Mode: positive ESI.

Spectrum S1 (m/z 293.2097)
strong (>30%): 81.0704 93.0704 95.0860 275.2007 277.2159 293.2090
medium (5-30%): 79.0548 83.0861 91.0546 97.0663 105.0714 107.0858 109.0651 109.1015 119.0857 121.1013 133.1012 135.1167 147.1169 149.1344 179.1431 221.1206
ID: Composition C16H30NaO3+; not identified further. Another ion of the same compound would help confirm this. tR 5.3 min.
Peak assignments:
- 293.2090: C16H30NaO3+ (precursor)
- 179.1431: C12H19O+
- 147.1169: C11H15+
- 135.1167: C10H15+
- 133.1012: C10H13+
- 119.0857: C9H11+
- 109.1015: C8H13+
- 109.0651: C7H9O+
- 107.0858: C8H11+
- 95.0860: C7H11+
- 93.0704: C7H9+
- 91.0546: C7H7+
- 83.0861: C6H11+
- 81.0704: C6H9+
- 79.0548: C6H7+

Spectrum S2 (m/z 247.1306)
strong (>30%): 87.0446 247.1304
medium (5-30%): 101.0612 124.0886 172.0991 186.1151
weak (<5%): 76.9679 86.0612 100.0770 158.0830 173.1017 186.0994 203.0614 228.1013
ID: Composition C13H20NaO3+; not identified further. Another ion of the same compound would help confirm this. tR 4.3 min.
Peak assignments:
- 247.1304: C13H20NaO3+ (precursor)
- 87.0446: C4H7O2+

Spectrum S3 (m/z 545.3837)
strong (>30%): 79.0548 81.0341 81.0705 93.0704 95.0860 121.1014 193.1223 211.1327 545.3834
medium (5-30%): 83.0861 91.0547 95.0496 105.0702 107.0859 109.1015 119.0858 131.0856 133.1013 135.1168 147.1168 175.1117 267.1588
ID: Composition C33H53O6+; not identified further. tR 5.4 min.
Peak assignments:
- 545.3834: C33H53O6+ (precursor)
- 267.1588: C15H23O4+
- 211.1327: C12H19O3+
- 193.1223: C12H17O2+
- 175.1117: C12H15O+
- 147.1168: C11H15+
- 135.1168: C10H15+
- 133.1013: C10H13+
- 131.0856: C10H11+
- 119.0858: C9H11+
- 109.1015: C8H13+
- 107.0859: C8H11+
- 105.0702: C8H9+
- 95.0860: C7H11+
- 95.0496: C6H7O+
- 93.0704: C7H9+
- 91.0547: C7H7+
- 83.0861: C6H11+
- 81.0705: C6H9+
- 81.0341: C5H5O+
- 79.0548: C6H7+

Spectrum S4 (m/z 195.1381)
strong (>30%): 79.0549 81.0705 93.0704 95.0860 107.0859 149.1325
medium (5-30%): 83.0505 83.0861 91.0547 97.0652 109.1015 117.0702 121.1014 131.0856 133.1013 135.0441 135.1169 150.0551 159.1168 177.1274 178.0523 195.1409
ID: Composition C12H19O2+; not identified further. tR 4.1 min.
Peak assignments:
- 177.1274: C12H17O+ (loss of H2O)
- 159.1168: C12H15+ (loss of 2 H2O)
- 149.1325: C11H17+ (loss of CH2O2)
- 135.1169: C10H15+ (loss of C2H4O2)
- 133.1013: C10H13+ (loss of C2H6O2)
- 131.0856: C10H11+ (loss of C2H8O2)
- 117.0702: C9H9+ (loss of C3H10O2)
- 109.1015: C8H13+ (loss of C4H6O2)
- 107.0859: C8H11+ (loss of C4H8O2)
- 97.0652: C6H9O+ (loss of C6H10O)
- 95.0860: C7H11+
- 93.0704: C7H9+
- 91.0547: C7H7+
- 83.0861: C6H11+
- 81.0705: C6H9+
- 79.0549: C6H7+

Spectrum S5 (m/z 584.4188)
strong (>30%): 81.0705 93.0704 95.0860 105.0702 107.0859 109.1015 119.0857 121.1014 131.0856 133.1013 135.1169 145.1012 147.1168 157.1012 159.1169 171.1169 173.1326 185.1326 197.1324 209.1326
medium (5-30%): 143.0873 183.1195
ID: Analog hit: alisol A 24-acetate | CC(=O)OC(C(O)CC(C)C1=C2CC(O)C3C4(C)CCC(=O)C(C)(C)C4CCC3(C)C2(C)CC1)C(C)(C)O | [M+NH4]+ | delta +34.0055 | +H2O2. Likely C32H54O8, observed as [M+NH4]+. Treat the relationship as a lead only. tR 5.8 min.
Peak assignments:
- 185.1326: C14H17+
- 173.1326: C13H17+
- 171.1169: C13H15+
- 159.1169: C12H15+
- 157.1012: C12H13+
- 147.1168: C11H15+
- 145.1012: C11H13+
- 135.1169: C10H15+
- 133.1013: C10H13+
- 131.0856: C10H11+
- 119.0857: C9H11+
- 109.1015: C8H13+
- 107.0859: C8H11+
- 105.0702: C8H9+
- 95.0860: C7H11+
- 93.0704: C7H9+
- 81.0705: C6H9+

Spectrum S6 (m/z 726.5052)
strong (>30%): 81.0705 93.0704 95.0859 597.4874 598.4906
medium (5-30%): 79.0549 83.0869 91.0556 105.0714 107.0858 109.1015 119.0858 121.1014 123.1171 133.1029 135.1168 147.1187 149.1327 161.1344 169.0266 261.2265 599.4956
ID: Composition C38H74NNaO8P+; not identified further. Another ion of the same compound would help confirm this. tR 6.5 min.
Peak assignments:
- 149.1327: C11H17+
- 135.1168: C10H15+
- 123.1171: C9H15+
- 119.0858: C9H11+
- 109.1015: C8H13+
- 107.0858: C8H11+
- 95.0859: C7H11+
- 93.0704: C7H9+
- 81.0705: C6H9+
- 79.0549: C6H7+

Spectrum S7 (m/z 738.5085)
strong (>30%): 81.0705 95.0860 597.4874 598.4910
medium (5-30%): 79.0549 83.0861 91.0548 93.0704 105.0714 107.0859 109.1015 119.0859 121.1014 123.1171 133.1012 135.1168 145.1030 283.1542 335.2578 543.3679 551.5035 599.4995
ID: Composition C41H73NO8P+; not identified further. Likely class: Glycerophospholipids. tR 5.6 min.
Peak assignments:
- 597.4874: C39H65O4+
- 551.5035: C35H67O4+
- 335.2578: C21H35O3+
- 283.1542: C15H23O5+
- 135.1168: C10H15+
- 133.1012: C10H13+
- 123.1171: C9H15+
- 119.0859: C9H11+
- 109.1015: C8H13+
- 107.0859: C8H11+
- 95.0860: C7H11+
- 93.0704: C7H9+
- 91.0548: C7H7+
- 83.0861: C6H11+
- 81.0705: C6H9+
- 79.0549: C6H7+

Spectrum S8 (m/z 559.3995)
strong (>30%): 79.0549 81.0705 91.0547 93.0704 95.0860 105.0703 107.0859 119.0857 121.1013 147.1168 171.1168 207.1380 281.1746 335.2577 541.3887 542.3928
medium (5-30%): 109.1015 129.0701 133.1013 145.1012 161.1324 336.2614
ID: Tentative composition C34H55O6+. tR 5.7 min.
Peak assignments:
- 541.3887: C34H53O5+ (loss of H2O)
- 335.2577: C21H35O3+
- 281.1746: C16H25O4+
- 207.1380: C13H19O2+
- 171.1168: C13H15+
- 161.1324: C12H17+
- 147.1168: C11H15+
- 145.1012: C11H13+
- 133.1013: C10H13+
- 129.0701: C10H9+
- 119.0857: C9H11+
- 109.1015: C8H13+
- 107.0859: C8H11+
- 105.0703: C8H9+
- 95.0860: C7H11+
- 93.0704: C7H9+
- 91.0547: C7H7+
- 81.0705: C6H9+
- 79.0549: C6H7+

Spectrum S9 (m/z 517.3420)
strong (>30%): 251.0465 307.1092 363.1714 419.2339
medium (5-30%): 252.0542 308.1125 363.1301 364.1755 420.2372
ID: Likely formula C31H49O4P ([M+H]+, ion C31H50O4P+). Likely class: Organic phosphoric acids and derivatives. tR 6.3 min.
Peak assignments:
- 419.2339: C24H36O4P+ (loss of C7H14)
- 363.1714: C20H28O4P+
- 307.1092: C16H20O4P+
- 251.0465: C12H12O4P+
Chance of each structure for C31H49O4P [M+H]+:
- CC(C)OP(=O)(Oc1ccc(C(C)(C)C)cc1C(C)(C)C)Oc1ccc(C(C)(C)C)cc1C(C)(C)C (in silico) (14%)
- CCCOP(=O)(Oc1ccc(C(C)(C)C)cc1C(C)(C)C)Oc1ccc(C(C)(C)C)cc1C(C)(C)C (in silico) (6%)
- not listed (80%)

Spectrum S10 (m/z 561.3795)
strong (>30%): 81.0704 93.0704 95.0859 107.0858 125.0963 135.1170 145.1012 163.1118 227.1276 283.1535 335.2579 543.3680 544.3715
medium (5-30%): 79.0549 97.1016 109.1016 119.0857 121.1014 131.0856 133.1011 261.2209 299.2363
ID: Composition C33H53O7+; not identified further. tR 5.5 min.
Peak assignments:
- 543.3680: C33H51O6+ (loss of H2O)
- 335.2579: C21H35O3+
- 299.2363: C21H31O+
- 283.1535: C15H23O5+
- 261.2209: C18H29O+
- 227.1276: C12H19O4+
- 163.1118: C11H15O+
- 145.1012: C11H13+
- 135.1170: C10H15+
- 133.1011: C10H13+
- 131.0856: C10H11+
- 125.0963: C8H13O+
- 119.0857: C9H11+
- 109.1016: C8H13+
- 107.0858: C8H11+
- 97.1016: C7H13+
- 95.0859: C7H11+
- 93.0704: C7H9+
- 81.0704: C6H9+
- 79.0549: C6H7+

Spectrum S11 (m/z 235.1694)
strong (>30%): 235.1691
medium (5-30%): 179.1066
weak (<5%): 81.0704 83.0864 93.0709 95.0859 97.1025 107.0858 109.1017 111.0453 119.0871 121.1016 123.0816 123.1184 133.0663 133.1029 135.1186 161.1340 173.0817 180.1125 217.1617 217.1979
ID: Composition C15H23O2+; not identified further. tR 5.3 min.
Peak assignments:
- 235.1691: C15H23O2+ (precursor)
- 179.1066: C11H15O2+ (loss of C4H8)
- 109.1017: C8H13+
- 107.0858: C8H11+
- 95.0859: C7H11+
- 93.0709: C7H9+
- 83.0864: C6H11+
- 81.0704: C6H9+
Chance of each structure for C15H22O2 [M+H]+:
- C=C1CCCC(C)(C)C1CC=C1CCOC1=O (9%)
- Valerenic acid, CC(=CC1CCC(C)C2CCC(C)=C12)C(=O)O (3%)
- not listed (88%)

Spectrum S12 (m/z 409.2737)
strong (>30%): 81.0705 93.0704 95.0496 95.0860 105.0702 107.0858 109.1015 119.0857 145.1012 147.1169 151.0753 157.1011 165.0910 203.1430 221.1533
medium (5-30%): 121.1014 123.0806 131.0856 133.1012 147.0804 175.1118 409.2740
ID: Composition C27H37O3+; not identified further. tR 5.5 min.
Peak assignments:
- 409.2740: C27H37O3+ (precursor)
- 221.1533: C14H21O2+
- 203.1430: C14H19O+
- 175.1118: C12H15O+
- 165.0910: C10H13O2+
- 157.1011: C12H13+
- 151.0753: C9H11O2+
- 147.1169: C11H15+
- 147.0804: C10H11O+
- 145.1012: C11H13+
- 133.1012: C10H13+
- 131.0856: C10H11+
- 123.0806: C8H11O+
- 119.0857: C9H11+
- 109.1015: C8H13+
- 107.0858: C8H11+
- 105.0702: C8H9+
- 95.0860: C7H11+
- 95.0496: C6H7O+
- 93.0704: C7H9+
- 81.0705: C6H9+

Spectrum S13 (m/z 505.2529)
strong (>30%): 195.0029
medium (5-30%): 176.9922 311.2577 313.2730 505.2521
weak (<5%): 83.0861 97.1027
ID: Likely formula C22H43O9P ([M+Na]+, ion C22H43NaO9P+). tR 5.2 min.
Peak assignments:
- 505.2521: C22H43NaO9P+ (precursor)
- 313.2730: C19H37O3+
- 311.2577: C19H35O3+
- 195.0029: C3H9NaO6P+
- 176.9922: C3H7NaO5P+
- 83.0861: C6H11+

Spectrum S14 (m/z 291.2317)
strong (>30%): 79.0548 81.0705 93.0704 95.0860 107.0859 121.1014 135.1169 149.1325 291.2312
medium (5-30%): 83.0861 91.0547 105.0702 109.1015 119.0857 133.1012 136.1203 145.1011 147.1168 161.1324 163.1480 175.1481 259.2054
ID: Composition C19H31O2+; not identified further. tR 5.4 min.
Peak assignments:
- 291.2312: C19H31O2+ (precursor)
- 259.2054: C18H27O+ (loss of CH4O)
- 175.1481: C13H19+
- 163.1480: C12H19+
- 161.1324: C12H17+
- 149.1325: C11H17+
- 147.1168: C11H15+
- 145.1011: C11H13+
- 135.1169: C10H15+
- 133.1012: C10H13+
- 119.0857: C9H11+
- 109.1015: C8H13+
- 107.0859: C8H11+
- 105.0702: C8H9+
- 95.0860: C7H11+
- 93.0704: C7H9+
- 91.0547: C7H7+
- 83.0861: C6H11+
- 81.0705: C6H9+
- 79.0548: C6H7+

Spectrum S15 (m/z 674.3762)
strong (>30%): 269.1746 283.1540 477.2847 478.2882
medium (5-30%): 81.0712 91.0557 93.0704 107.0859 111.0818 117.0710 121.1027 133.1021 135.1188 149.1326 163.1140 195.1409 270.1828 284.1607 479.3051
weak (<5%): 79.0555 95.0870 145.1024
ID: Likely formula C33H52O13 ([M+NH4]+, ion C33H56NO13+). tR 4.6 min.
Peak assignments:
- 477.2847: C27H41O7+
- 283.1540: C15H23O5+
- 269.1746: C15H25O4+
- 149.1326: C11H17+
- 133.1021: C10H13+
- 117.0710: C9H9+
- 107.0859: C8H11+
- 93.0704: C7H9+

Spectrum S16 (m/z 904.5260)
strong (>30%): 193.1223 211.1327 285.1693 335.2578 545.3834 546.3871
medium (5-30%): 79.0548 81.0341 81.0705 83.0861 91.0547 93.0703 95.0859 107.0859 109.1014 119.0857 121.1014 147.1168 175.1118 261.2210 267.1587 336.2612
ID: Likely formula C45H74O17 ([M+NH4]+, ion C45H78NO17+). tR 5.1 min.
Peak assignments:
- 545.3834: C33H53O6+
- 335.2578: C21H35O3+
- 285.1693: C15H25O5+
- 267.1587: C15H23O4+
- 261.2210: C18H29O+
- 211.1327: C12H19O3+
- 193.1223: C12H17O2+
- 175.1118: C12H15O+
- 147.1168: C11H15+
- 119.0857: C9H11+
- 109.1014: C8H13+
- 107.0859: C8H11+
- 95.0859: C7H11+
- 93.0703: C7H9+
- 91.0547: C7H7+
- 83.0861: C6H11+
- 81.0705: C6H9+
- 81.0341: C5H5O+
- 79.0548: C6H7+

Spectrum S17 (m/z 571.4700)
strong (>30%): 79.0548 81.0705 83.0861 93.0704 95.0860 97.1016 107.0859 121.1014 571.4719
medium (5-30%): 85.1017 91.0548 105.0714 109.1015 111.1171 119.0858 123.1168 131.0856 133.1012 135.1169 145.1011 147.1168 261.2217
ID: Tentative composition C37H63O4+. tR 5.6 min.
Peak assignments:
- 571.4719: C37H63O4+ (precursor)
- 261.2217: C18H29O+
- 147.1168: C11H15+
- 145.1011: C11H13+
- 135.1169: C10H15+
- 133.1012: C10H13+
- 131.0856: C10H11+
- 123.1168: C9H15+
- 119.0858: C9H11+
- 111.1171: C8H15+
- 109.1015: C8H13+
- 107.0859: C8H11+
- 97.1016: C7H13+
- 95.0860: C7H11+
- 93.0704: C7H9+
- 91.0548: C7H7+
- 85.1017: C6H13+
- 83.0861: C6H11+
- 81.0705: C6H9+
- 79.0548: C6H7+

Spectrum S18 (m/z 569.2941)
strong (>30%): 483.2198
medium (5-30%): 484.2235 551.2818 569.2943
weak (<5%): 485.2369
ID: Likely formula C27H46O11 ([M+Na]+, ion C27H46NaO11+). tR 4.5 min.
Peak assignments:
- 569.2943: C27H46NaO11+ (precursor)
- 551.2818: C27H44NaO10+ (loss of H2O)
- 483.2198: C22H36NaO10+ (loss of C5H10O)

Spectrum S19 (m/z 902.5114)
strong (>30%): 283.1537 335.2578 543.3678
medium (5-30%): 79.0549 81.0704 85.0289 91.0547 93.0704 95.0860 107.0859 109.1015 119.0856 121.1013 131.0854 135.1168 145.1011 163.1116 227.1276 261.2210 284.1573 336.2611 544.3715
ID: Composition C45H76NO17+; not identified further. tR 5.3 min.
Peak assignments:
- 543.3678: C33H51O6+
- 335.2578: C21H35O3+
- 283.1537: C15H23O5+
- 261.2210: C18H29O+
- 227.1276: C12H19O4+
- 163.1116: C11H15O+
- 145.1011: C11H13+
- 135.1168: C10H15+
- 131.0854: C10H11+
- 119.0856: C9H11+
- 109.1015: C8H13+
- 107.0859: C8H11+
- 95.0860: C7H11+
- 93.0704: C7H9+
- 91.0547: C7H7+
- 85.0289: C4H5O2+
- 81.0704: C6H9+
- 79.0549: C6H7+

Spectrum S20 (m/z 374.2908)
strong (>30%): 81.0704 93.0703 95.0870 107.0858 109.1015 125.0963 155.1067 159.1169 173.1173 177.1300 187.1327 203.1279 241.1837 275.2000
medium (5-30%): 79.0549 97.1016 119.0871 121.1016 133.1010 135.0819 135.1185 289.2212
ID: Composition C20H40NO5+; not identified further. tR 4.9 min.
Peak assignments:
- 275.2000: C18H27O2+ (loss of C2H13NO3)
- 241.1837: C17H23N+•
- 203.1279: C10H19O4+
- 187.1327: C10H19O3+
- 173.1173: C9H17O3+
- 159.1169: C12H15+
- 155.1067: C9H15O2+
- 133.1010: C10H13+
- 125.0963: C8H13O+
- 109.1015: C8H13+
- 107.0858: C8H11+
- 97.1016: C7H13+
- 93.0703: C7H9+
- 81.0704: C6H9+
- 79.0549: C6H7+

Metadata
Source: Zea mays
Instrument: Q-Exactive
Study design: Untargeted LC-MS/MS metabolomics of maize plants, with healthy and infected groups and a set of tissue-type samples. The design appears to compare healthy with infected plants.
Health: healthy
Method: Q-Exactive LC-MS/MS
Study: 3D-Maize I
